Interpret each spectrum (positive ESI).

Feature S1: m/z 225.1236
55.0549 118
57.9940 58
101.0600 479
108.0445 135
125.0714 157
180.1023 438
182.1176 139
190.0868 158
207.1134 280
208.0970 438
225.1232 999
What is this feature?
Ion C11H17N2O3+, likely [M+H]+ of C11H16N2O3; structure open. RT = 62 s.
Peak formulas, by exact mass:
  m/z 55.0549 C4H7+
  m/z 101.0600 C5H9O2+
  m/z 108.0445 C6H6NO+
  m/z 125.0714 C6H9N2O+
  m/z 180.1023 C10H14NO2+ loss of CH3NO
  m/z 182.1176 C10H16NO2+ loss of HNCO
  m/z 190.0868 C11H12NO2+ loss of H2O + NH3
  m/z 207.1134 C11H15N2O2+ loss of H2O
  m/z 208.0970 C11H14NO3+ loss of NH3
  m/z 225.1232 C11H17N2O3+ (precursor)
Chance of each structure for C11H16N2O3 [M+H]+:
  NC(=O)C1=CN(CCCCC(=O)O)C=CC1 (in silico) (0.19)
  2-(3-carbamoyl-4H-pyridin-1-yl)-3-methylbutanoic acid, CC(C)C(C(=O)O)N1C=CCC(C(N)=O)=C1 (0.04)
  none of these (0.77)

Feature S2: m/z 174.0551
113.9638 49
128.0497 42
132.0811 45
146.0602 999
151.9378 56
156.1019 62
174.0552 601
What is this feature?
Ion C10H8NO2+, likely [M+H]+ of C10H7NO2; structure open. RT = 71 s.
Peak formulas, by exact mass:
  m/z 128.0497 C9H6N+ loss of CH2O2
  m/z 146.0602 C9H8NO+ loss of CO
  m/z 174.0552 C10H8NO2+ (precursor)
Chance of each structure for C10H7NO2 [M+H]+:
  2-quinolinecarboxylic acid, O=C(O)c1ccc2ccccc2n1 (0.47)
  none of these (0.53)

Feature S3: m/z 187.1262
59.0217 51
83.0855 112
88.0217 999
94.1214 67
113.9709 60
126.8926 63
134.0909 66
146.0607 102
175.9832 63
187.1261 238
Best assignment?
The ion is C9H19N2S+. RT = 84 s.
Peak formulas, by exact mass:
  m/z 83.0855 C6H11+
  m/z 88.0217 C3H6NS+ loss of C6H13N
  m/z 187.1261 C9H19N2S+ (precursor)
Chance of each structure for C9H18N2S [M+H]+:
  3-cyclohexyl-1,1-dimethylthiourea, CN(C)C(=S)NC1CCCCC1 (0.33)
  none of these (0.67)

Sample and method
Species: Rattus norvegicus
Acquired on: Q Exactive
Preparation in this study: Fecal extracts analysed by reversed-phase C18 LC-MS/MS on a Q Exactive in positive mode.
Material: feces
Setting: chronic disruption of rhythms
Treatment: prebiotic diet
Dataset: ONR Primary - Rat - fecal
